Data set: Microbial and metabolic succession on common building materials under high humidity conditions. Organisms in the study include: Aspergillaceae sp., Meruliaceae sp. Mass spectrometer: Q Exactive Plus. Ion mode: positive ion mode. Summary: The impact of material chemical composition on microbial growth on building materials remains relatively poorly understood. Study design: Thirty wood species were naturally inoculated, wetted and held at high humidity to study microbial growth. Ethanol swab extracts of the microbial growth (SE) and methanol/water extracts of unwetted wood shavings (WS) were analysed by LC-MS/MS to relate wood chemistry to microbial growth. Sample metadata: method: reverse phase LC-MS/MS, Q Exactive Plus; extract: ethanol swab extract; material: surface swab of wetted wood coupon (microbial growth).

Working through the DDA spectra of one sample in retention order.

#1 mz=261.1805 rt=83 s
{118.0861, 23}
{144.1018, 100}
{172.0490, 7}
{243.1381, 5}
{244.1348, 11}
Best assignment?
Composition C12H25N2O4+; not identified further. Confidence 0.95.
Peak formulas, by exact mass: 118.0861 = C5H12NO2+ (C7H13NO2 lost) | 144.1018 = C7H14NO2+ (C5H11NO2 lost)

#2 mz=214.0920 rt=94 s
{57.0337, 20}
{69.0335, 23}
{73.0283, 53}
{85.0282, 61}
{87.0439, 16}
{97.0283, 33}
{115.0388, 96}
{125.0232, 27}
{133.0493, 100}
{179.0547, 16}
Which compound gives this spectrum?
C6H16NO7+; most likely C6H12O7 as [M+NH4]+. No structure assigned. Confidence 1.00.
Peak formulas, by exact mass: 57.0337 = C3H5O+ (C3H11NO6 lost) | 69.0335 = C4H5O+ (C2H11NO6 lost) | 73.0283 = C3H5O2+ (C3H11NO5 lost) | 85.0282 = C4H5O2+ (C2H11NO5 lost) | 87.0439 = C4H7O2+ (C2H9NO5 lost) | 97.0283 = C5H5O2+ (CH11NO5 lost) | 115.0388 = C5H7O3+ (CH9NO4 lost) | 125.0232 = C6H5O3+ (H11NO4 lost) | 133.0493 = C5H9O4+ (CH7NO3 lost) | 179.0547 = C6H11O6+ (H2O + NH3 lost)
Candidates for C6H12O7 [M+NH4]+, with the chance of each: Gluconic acid, O=C(O)C(O)C(O)C(O)C(O)CO: 0.49 | 1-(dioxiran-3-yl)pentane-1,2,3,4,5-pentol, OCC(O)C(O)C(O)C(O)C1OO1: 0.07 | 2,3,4,4,5-pentahydroxyhexanoic acid, CC(O)C(O)(O)C(O)C(O)C(=O)O: 0.06 | 2,3,4,4,6-pentahydroxyhexanoic acid, O=C(O)C(O)C(O)C(O)(O)CCO: 0.06 | not listed: 0.32

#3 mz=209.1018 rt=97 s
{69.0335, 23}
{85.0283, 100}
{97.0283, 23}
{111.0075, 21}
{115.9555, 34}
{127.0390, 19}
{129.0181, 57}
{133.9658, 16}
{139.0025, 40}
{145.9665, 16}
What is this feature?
C8H17O6+; most likely C8H16O6 as [M+H]+. No structure assigned. Confidence 0.94.
Peak formulas, by exact mass: 69.0335 = C4H5O+ (C4H12O5 lost) | 85.0283 = C4H5O2+ (C4H12O4 lost) | 97.0283 = C5H5O2+ (C3H12O4 lost) | 111.0075 = C5H3O3+ (C3H14O3 lost) | 127.0390 = C6H7O3+ (C2H10O3 lost) | 129.0181 = C5H5O4+ (C3H12O2 lost)
Candidates for C8H16O6 [M+H]+, with the chance of each: Eleutheroside C, CCOC1OC(CO)C(O)C(O)C1O: 0.15 | not listed: 0.85

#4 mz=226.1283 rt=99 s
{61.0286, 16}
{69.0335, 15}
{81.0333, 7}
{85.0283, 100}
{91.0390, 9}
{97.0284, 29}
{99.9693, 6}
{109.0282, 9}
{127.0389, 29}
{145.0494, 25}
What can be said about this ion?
Composition C8H20NO6+; not identified further. Confidence 1.00.
Peak formulas, by exact mass: 61.0286 = C2H5O2+ (C6H15NO4 lost) | 69.0335 = C4H5O+ (C4H15NO5 lost) | 81.0333 = C5H5O+ (C3H15NO5 lost) | 85.0283 = C4H5O2+ (C4H15NO4 lost) | 91.0390 = C3H7O3+ (C5H13NO3 lost) | 97.0284 = C5H5O2+ (C3H15NO4 lost) | 109.0282 = C6H5O2+ (C2H15NO4 lost) | 127.0389 = C6H7O3+ (C2H13NO3 lost) | 145.0494 = C6H9O4+ (C2H11NO2 lost)

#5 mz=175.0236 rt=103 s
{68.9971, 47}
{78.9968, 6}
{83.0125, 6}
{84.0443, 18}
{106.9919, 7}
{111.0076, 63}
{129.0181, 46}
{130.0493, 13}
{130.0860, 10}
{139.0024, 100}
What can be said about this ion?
Composition C6H7O6+; not identified further. Confidence 1.00.
Peak formulas, by exact mass: 68.9971 = C3HO2+ (C3H6O4 lost) | 83.0125 = C4H3O2+ (C2H4O4 lost) | 111.0076 = C5H3O3+ (CH2O2 + H2O lost) | 129.0181 = C5H5O4+ (CH2O2 lost)

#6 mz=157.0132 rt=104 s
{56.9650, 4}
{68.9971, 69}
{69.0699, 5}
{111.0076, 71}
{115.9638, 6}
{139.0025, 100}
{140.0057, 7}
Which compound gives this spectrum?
Composition C6H5O5+; not identified further. May be an in-source fragment. Confidence 1.00.
Peak formulas, by exact mass: 68.9971 = C3HO2+ (C3H4O3 lost) | 111.0076 = C5H3O3+ (CH2O2 lost)

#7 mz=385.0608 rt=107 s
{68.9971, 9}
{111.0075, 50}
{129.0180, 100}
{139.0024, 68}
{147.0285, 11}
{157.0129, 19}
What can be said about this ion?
Composition C12H17O14+; not identified further. Likely class: Carboxylic acids and derivatives. Confidence 1.00.
Peak formulas, by exact mass: 68.9971 = C3HO2+ | 111.0075 = C5H3O3+ | 129.0180 = C5H5O4+ | 147.0285 = C5H7O5+ | 157.0129 = C6H5O5+

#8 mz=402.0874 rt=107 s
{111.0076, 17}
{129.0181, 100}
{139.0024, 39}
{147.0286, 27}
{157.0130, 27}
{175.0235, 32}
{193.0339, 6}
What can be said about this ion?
Composition C12H20NO14+; not identified further. Confidence 0.98.
Peak formulas, by exact mass: 111.0076 = C5H3O3+ | 129.0181 = C5H5O4+ | 147.0286 = C5H7O5+ | 157.0130 = C6H5O5+ | 175.0235 = C6H7O6+ | 193.0339 = C6H9O7+
